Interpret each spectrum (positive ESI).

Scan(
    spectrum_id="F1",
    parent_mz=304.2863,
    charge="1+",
    peaks=[(41.0370, 11), (43.0168, 6, "C2H3O+"), (43.0533, 30, "C3H7+"), (44.0483, 11, "C2H6N+"), (45.0331, 13, "C2H5O+"), (56.0486, 90, "C3H6N+"), (57.0686, 25, "C4H9+"), (58.0643, 15, "C3H8N+"), (71.0861, 16, "C5H11+"), (74.0584, 25), (80.0484, 7, "C5H6N+"), (88.0754, 100, "C4H10NO+"), (94.0398, 7), (118.0859, 27, "C5H12NO2+"), (256.2650, 6)]
)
Ion formula C17H38NO3+; adduct and structure open. Estimated probability 0.98. Elutes at 6.3 min.
Chance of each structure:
- dodecyl-bis(2-hydroxyethyl)-(hydroxymethyl)azanium, CCCCCCCCCCCC[N+](CO)(CCO)CCO as [M]+: 0.18
- N,N-bis(2-hydroxyethyl)tridecan-1-amine oxide, CCCCCCCCCCCCC[N+]([O-])(CCO)CCO as [M+H]+: 0.05
- CCCCCCCCCCCCO[N+](C)(CCO)CCO as [M]+ (in silico): 0.04
- none of these: 0.73

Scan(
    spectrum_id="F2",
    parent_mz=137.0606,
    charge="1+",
    peaks=[(40.0295, 19), (41.0372, 18), (51.0221, 71, "C4H3+"), (65.0374, 64, "C5H5+"), (66.0459, 100), (78.0398, 29), (94.0389, 28)]
)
Ion formula C8H9O2+; adduct and structure open. Estimated probability 1.00. Elutes at 6.4 min.

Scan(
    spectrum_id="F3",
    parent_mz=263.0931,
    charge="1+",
    peaks=[(69.0322, 17, "C4H5O+"), (69.0450, 2), (128.0606, 5), (129.0710, 3), (131.0853, 12, "C10H11+"), (135.0809, 7), (141.0693, 25, "C11H9+"), (145.0676, 3), (157.1008, 3), (159.0427, 10, "C10H7O2+"), (174.0659, 7), (174.8191, 6), (181.1780, 3), (185.0595, 77, "C12H9O2+"), (191.2267, 5), (199.0769, 5), (217.0850, 100, "C13H13O3+"), (245.0441, 5), (245.8225, 7)]
)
Ion formula C14H15O5+; adduct and structure open. Estimated probability 0.98. Elutes at 6.4 min.

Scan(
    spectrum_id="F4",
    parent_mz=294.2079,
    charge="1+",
    peaks=[(43.0537, 3), (51.0218, 6), (58.0274, 6), (66.0441, 3), (81.0668, 3), (91.0525, 13), (93.0321, 3), (94.0411, 24, "C6H6O+•"), (105.0298, 9), (107.0475, 2, "C7H7O+"), (122.0355, 44, "C7H6O2+•"), (133.0998, 4), (137.0590, 100, "C8H9O2+"), (200.8997, 3)]
)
Putatively Nonivamide (C17H27NO3, [M+H]+): CCCCCCCCC(=O)NCc1ccc(O)c(OC)c1 The isomer Nordihydrocapsaicin (COc1cc(CNC(=O)CCCCCC(C)C)ccc1O) fits about as well. Elutes at 6.2 min.

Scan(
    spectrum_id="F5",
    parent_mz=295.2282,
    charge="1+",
    peaks=[(43.0155, 20), (43.0535, 73, "C3H7+"), (55.0529, 44, "C4H7+"), (67.0544, 69, "C5H7+"), (69.0691, 40, "C5H9+"), (79.0533, 77, "C6H7+"), (81.0692, 20, "C6H9+"), (83.0854, 100, "C6H11+"), (88.0739, 44), (95.0837, 76), (97.0993, 11), (99.0814, 20), (109.1003, 19, "C8H13+"), (113.0964, 24), (119.0828, 31), (121.0634, 25, "C8H9O+"), (121.1013, 27, "C9H13+"), (123.1167, 14, "C9H15+"), (129.0681, 19, "C10H9+"), (133.0994, 28, "C10H13+"), (138.0616, 53), (139.0745, 37, "C8H11O2+"), (145.1009, 10, "C11H13+"), (149.1311, 19, "C11H17+"), (157.0841, 11, "C8H13O3+"), (161.1330, 13), (165.1257, 12, "C11H17O+"), (177.1253, 12, "C12H17O+")]
)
Ion formula C18H31O3+; adduct and structure open. Estimated probability 1.00. Elutes at 6.6 min.

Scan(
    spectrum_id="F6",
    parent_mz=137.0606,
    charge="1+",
    peaks=[(40.0296, 26), (51.0218, 43, "C4H3+"), (52.9996, 5), (55.0166, 10, "C3H3O+"), (65.0379, 88, "C5H5+"), (66.0459, 100), (77.0378, 10, "C6H5+"), (86.9729, 9), (94.0412, 16, "C6H6O+•"), (103.9211, 8)]
)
Ion formula C8H9O2+; adduct and structure open. Possibly formed in the source. Estimated probability 1.00. Elutes at 6.3 min.

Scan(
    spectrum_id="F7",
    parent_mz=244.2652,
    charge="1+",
    peaks=[(41.0373, 14, "C3H5+"), (43.0537, 100, "C3H7+"), (44.0485, 50, "C2H6N+"), (46.0340, 5), (55.0522, 10), (57.0691, 41, "C4H9+"), (100.9672, 5)]
)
Ion C15H34NO+, likely [M+H]+ of C15H33NO; structure open. Estimated probability 0.97. Elutes at 6.2 min.
Chance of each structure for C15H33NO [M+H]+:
- 2-(tridecan-2-ylamino)ethanol, CCCCCCCCCCCC(C)NCCO: 0.45
- 2-tridecoxyethanamine, CCCCCCCCCCCCCOCCN: 0.05
- none of these: 0.50

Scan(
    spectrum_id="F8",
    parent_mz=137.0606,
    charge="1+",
    peaks=[(40.0293, 16), (51.0213, 50), (65.0380, 100, "C5H5+"), (66.0461, 83), (67.9350, 6), (79.0160, 18), (94.0409, 60, "C6H6O+•")]
)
Ion formula C8H9O2+; adduct and structure open. Possibly formed in the source. Estimated probability 1.00. Elutes at 6.2 min.

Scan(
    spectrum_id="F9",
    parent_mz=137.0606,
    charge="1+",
    peaks=[(40.0295, 18), (41.0372, 11), (50.9070, 2), (51.0221, 66, "C4H3+"), (55.0165, 28, "C3H3O+"), (65.0378, 91, "C5H5+"), (66.0455, 100), (67.0476, 3), (68.0250, 8), (74.0131, 6), (77.0376, 9, "C6H5+"), (79.0175, 9, "C5H3O+"), (93.0319, 3), (94.0402, 27, "C6H6O+•")]
)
Ion formula C8H9O2+; adduct and structure open. Possibly formed in the source. Estimated probability 1.00. Elutes at 6.3 min.

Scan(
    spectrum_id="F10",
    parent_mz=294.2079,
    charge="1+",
    peaks=[(55.0175, 3), (66.0454, 3), (77.0376, 4, "C6H5+"), (79.0532, 4, "C6H7+"), (81.0688, 3, "C6H9+"), (91.0526, 7), (94.0401, 26, "C6H6O+•"), (121.0255, 6), (122.0352, 30, "C7H6O2+•"), (137.0588, 100, "C8H9O2+")]
)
[M+H]+, C17H27NO3, CCCCCCCCC(=O)NCc1ccc(O)c(OC)c1, Nonivamide [level 2] The isomer Nordihydrocapsaicin (COc1cc(CNC(=O)CCCCCC(C)C)ccc1O) fits about as well. Elutes at 6.3 min.

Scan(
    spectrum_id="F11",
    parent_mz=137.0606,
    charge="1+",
    peaks=[(40.0297, 38), (50.0140, 7), (51.0220, 57, "C4H3+"), (53.0375, 8, "C4H5+"), (55.0166, 20, "C3H3O+"), (65.0382, 98, "C5H5+"), (66.0458, 100), (66.0832, 3), (67.9352, 4), (68.0247, 9), (77.0378, 5, "C6H5+"), (79.0168, 5, "C5H3O+"), (79.0526, 3), (93.0320, 8, "C6H5O+"), (93.0877, 2), (94.0408, 34, "C6H6O+•")]
)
Ion formula C8H9O2+; adduct and structure open. Possibly formed in the source. Estimated probability 1.00. Co-elutes with F10, which gives this ion as a fragment: possibly formed in the source. Elutes at 6.3 min.

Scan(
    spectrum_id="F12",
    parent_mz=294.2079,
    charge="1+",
    peaks=[(51.0211, 5), (53.0373, 4), (65.0381, 4, "C5H5+"), (66.0455, 7), (67.0540, 5), (71.0844, 3, "C5H11+"), (73.0005, 3), (91.0524, 3), (94.0403, 36, "C6H6O+•"), (107.0478, 7, "C7H7O+"), (122.0350, 34, "C7H6O2+•"), (123.0412, 3), (137.0594, 100, "C8H9O2+")]
)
[M+H]+, C17H27NO3, CCCCCCCCC(=O)NCc1ccc(O)c(OC)c1, Nonivamide [level 2] Alternative with the same formula: Nordihydrocapsaicin (COc1cc(CNC(=O)CCCCCC(C)C)ccc1O). Elutes at 6.2 min.

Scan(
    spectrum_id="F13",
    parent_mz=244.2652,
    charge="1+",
    peaks=[(41.0370, 71), (43.0531, 90, "C3H7+"), (44.0495, 34, "C2H6N+"), (56.0567, 19), (56.9644, 15), (57.0689, 100, "C4H9+"), (71.0844, 51, "C5H11+"), (128.0676, 7), (209.0133, 42), (215.0861, 41)]
)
Ion C15H34NO+, likely [M+H]+ of C15H33NO; structure open. Estimated probability 0.91. Elutes at 6.1 min.
Chance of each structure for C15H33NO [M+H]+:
- oxido(pentadecyl)azanium, CCCCCCCCCCCCCCC[NH2+][O-]: 0.19
- O-pentadecylhydroxylamine, CCCCCCCCCCCCCCCON: 0.05
- none of these: 0.76

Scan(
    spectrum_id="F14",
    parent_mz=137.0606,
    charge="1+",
    peaks=[(55.9327, 10), (65.0367, 12), (66.0457, 100), (94.0403, 49, "C6H6O+•")]
)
Ion formula C8H9O2+; adduct and structure open. Possibly formed in the source. Estimated probability 1.00. Elutes at 6.2 min.

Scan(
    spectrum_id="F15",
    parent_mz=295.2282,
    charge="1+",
    peaks=[(41.0373, 77, "C3H5+"), (43.0176, 6, "C2H3O+"), (43.0539, 55, "C3H7+"), (45.0315, 7), (53.0398, 12), (53.0497, 5), (55.0167, 22, "C3H3O+"), (55.0529, 70, "C4H7+"), (57.0314, 2), (67.0531, 100, "C5H7+"), (77.0379, 31, "C6H5+"), (79.0534, 28, "C6H7+"), (81.0692, 7, "C6H9+"), (83.0850, 33, "C6H11+"), (91.0525, 25), (93.0689, 22, "C7H9+"), (95.0835, 9), (105.0691, 48, "C8H9+"), (107.0477, 7, "C7H7O+"), (117.0698, 14, "C9H9+"), (133.0637, 13, "C9H9O+"), (137.0962, 9)]
)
Ion formula C18H31O3+; adduct and structure open. Estimated probability 1.00. Elutes at 6.5 min.

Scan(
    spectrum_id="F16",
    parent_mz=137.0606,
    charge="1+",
    peaks=[(40.0298, 36), (40.0513, 3), (50.0142, 16, "C4H2+•"), (51.0232, 3), (52.0303, 16), (55.0166, 70, "C3H3O+"), (55.0573, 2), (65.0385, 79, "C5H5+"), (66.0458, 100), (66.0793, 10), (67.9356, 5), (77.0356, 9), (80.9386, 5), (90.0454, 14, "C7H6+•"), (94.0816, 3), (121.0280, 7, "C7H5O2+")]
)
Ion formula C8H9O2+; adduct and structure open. Estimated probability 1.00. Elutes at 6.4 min.

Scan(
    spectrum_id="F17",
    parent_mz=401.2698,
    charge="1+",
    peaks=[(55.0532, 58, "C4H7+"), (67.0534, 17, "C5H7+"), (68.0575, 13), (79.0533, 34, "C6H7+"), (81.0690, 40, "C6H9+"), (85.0631, 27), (91.0531, 21, "C7H7+"), (93.0691, 78, "C7H9+"), (95.0839, 100, "C7H11+"), (105.0688, 49, "C8H9+"), (107.0838, 52), (109.0634, 16, "C7H9O+"), (119.0832, 62), (121.0984, 22), (131.0853, 19, "C10H11+"), (133.1009, 75, "C10H13+"), (143.0843, 21, "C11H11+"), (145.1004, 52, "C11H13+"), (147.1156, 35, "C11H15+"), (155.0837, 13, "C12H11+"), (158.1096, 14), (159.1166, 56, "C12H15+"), (170.1077, 13, "C13H14+•"), (173.1321, 25, "C13H17+"), (185.1301, 34), (187.1479, 18, "C14H19+"), (227.1405, 12, "C16H19O+"), (239.1789, 19, "C18H23+")]
)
Ion formula C25H37O4+; adduct and structure open. Estimated probability 1.00. Elutes at 6.5 min.

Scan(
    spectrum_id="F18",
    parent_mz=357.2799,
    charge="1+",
    peaks=[(55.0532, 59, "C4H7+"), (67.0529, 72, "C5H7+"), (81.0694, 49, "C6H9+"), (83.0855, 29, "C6H11+"), (91.0526, 30, "C7H7+"), (93.0687, 78, "C7H9+"), (95.0465, 30), (95.0858, 44, "C7H11+"), (99.0431, 22, "C5H7O2+"), (105.0690, 54, "C8H9+"), (107.0847, 41, "C8H11+"), (109.0993, 57), (119.0849, 65, "C9H11+"), (121.1011, 93, "C9H13+"), (133.1001, 100, "C10H13+"), (135.1203, 13), (145.1012, 28, "C11H13+"), (147.1145, 15), (148.9686, 17), (149.1300, 30), (151.1102, 21, "C10H15O+"), (153.0718, 20), (160.9709, 40), (163.0736, 13, "C10H11O2+"), (173.0958, 24, "C12H13O+"), (189.1627, 45, "C14H21+"), (193.0326, 13), (231.8571, 26)]
)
Ion formula C24H37O2+; adduct and structure open. Estimated probability 0.93. Elutes at 6.4 min.

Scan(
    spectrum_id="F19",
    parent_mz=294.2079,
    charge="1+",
    peaks=[(43.0176, 3), (51.0229, 5), (57.0678, 6), (66.0444, 12), (71.0489, 4), (71.0843, 3, "C5H11+"), (77.0377, 3, "C6H5+ phenyl"), (79.0530, 9, "C6H7+"), (87.0415, 3), (91.0532, 13, "C7H7+ benzyl/tropylium"), (94.0408, 67, "C6H6O+•"), (94.0621, 3), (105.0332, 4), (122.0352, 62, "C7H6O2+•"), (137.0592, 100, "C8H9O2+"), (137.1567, 2), (147.1144, 3), (201.0419, 9)]
)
Nonivamide, C17H27NO3, [M+H]+, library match (level 2). SMILES CCCCCCCCC(=O)NCc1ccc(O)c(OC)c1. Elutes at 6.2 min.

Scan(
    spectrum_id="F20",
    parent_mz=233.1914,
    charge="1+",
    peaks=[(43.0157, 37), (55.0529, 7, "C4H7+"), (56.0572, 54), (77.0379, 76, "C6H5+"), (83.0838, 12), (91.0524, 32), (93.0688, 20, "C7H9+"), (105.0688, 100, "C8H9+"), (118.9357, 3), (119.0851, 30, "C9H11+"), (128.0601, 28), (133.1003, 46, "C10H13+"), (135.1165, 86, "C10H15+"), (135.1606, 2), (143.0474, 11), (143.0846, 51), (173.1302, 10)]
)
Ion formula C16H25O+; adduct and structure open. Estimated probability 0.95. Elutes at 6.1 min.
Chance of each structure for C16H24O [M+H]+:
- 1-(2,6,6-Trimethyl-2-cyclohexen-1-yl)-1,6-heptadien-3-one, C=CCCC(=O)C=CC1C(C)=CCCC1(C)C: 0.36
- 6,6,8-trimethyltetracyclo[8.2.1.02,9.03,8]tridecan-4-one, CC1(C)CC(=O)C2C3C4CCC(C4)C3C2(C)C1: 0.03
- none of these: 0.61

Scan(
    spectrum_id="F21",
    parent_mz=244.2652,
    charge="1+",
    peaks=[(41.0374, 36, "C3H5+"), (43.0532, 54, "C3H7+"), (44.0484, 100, "C2H6N+"), (57.0682, 69), (66.9684, 10), (144.0025, 20)]
)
Ion C15H34NO+, likely [M+H]+ of C15H33NO; structure open. Estimated probability 0.96. Elutes at 6.2 min.
Chance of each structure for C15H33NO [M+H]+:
- 2-(tridecan-2-ylamino)ethanol, CCCCCCCCCCCC(C)NCCO: 0.45
- 2-tridecoxyethanamine, CCCCCCCCCCCCCOCCN: 0.05
- none of these: 0.50

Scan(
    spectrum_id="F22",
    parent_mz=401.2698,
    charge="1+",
    peaks=[(83.0851, 7, "C6H11+"), (105.0684, 9, "C8H9+"), (119.0838, 13, "C9H11+"), (121.0996, 7, "C9H13+"), (131.0842, 8, "C10H11+"), (133.0994, 8, "C10H13+"), (135.1166, 6, "C10H15+"), (145.1027, 6), (159.1179, 8), (161.1318, 6, "C12H17+"), (167.1055, 6, "C10H15O2+"), (173.1322, 4), (185.1338, 8), (207.1396, 6), (209.1298, 8), (213.1625, 14, "C16H21+"), (225.1661, 4), (227.1801, 7), (241.1576, 4), (241.1951, 6), (245.1516, 19, "C16H21O2+"), (247.1685, 16, "C16H23O2+"), (259.1709, 5), (261.1851, 7), (273.1833, 11, "C18H25O2+"), (337.2487, 5, "C24H33O+"), (355.2625, 100, "C24H35O2+"), (401.2690, 6, "precursor")]
)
Ion formula C25H37O4+; adduct and structure open. Estimated probability 0.98. Elutes at 6.4 min.

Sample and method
Organism or sample type: Aspergillus parvulus
Instrument: 6545 Q-TOF LC/MS
Study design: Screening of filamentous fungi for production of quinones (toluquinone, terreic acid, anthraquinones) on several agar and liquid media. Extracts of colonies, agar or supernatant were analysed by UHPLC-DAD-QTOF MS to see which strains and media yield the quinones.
Sample: setting: agar plate screening; strain: IBT 22039; medium: malt extract autolysate agar
Study: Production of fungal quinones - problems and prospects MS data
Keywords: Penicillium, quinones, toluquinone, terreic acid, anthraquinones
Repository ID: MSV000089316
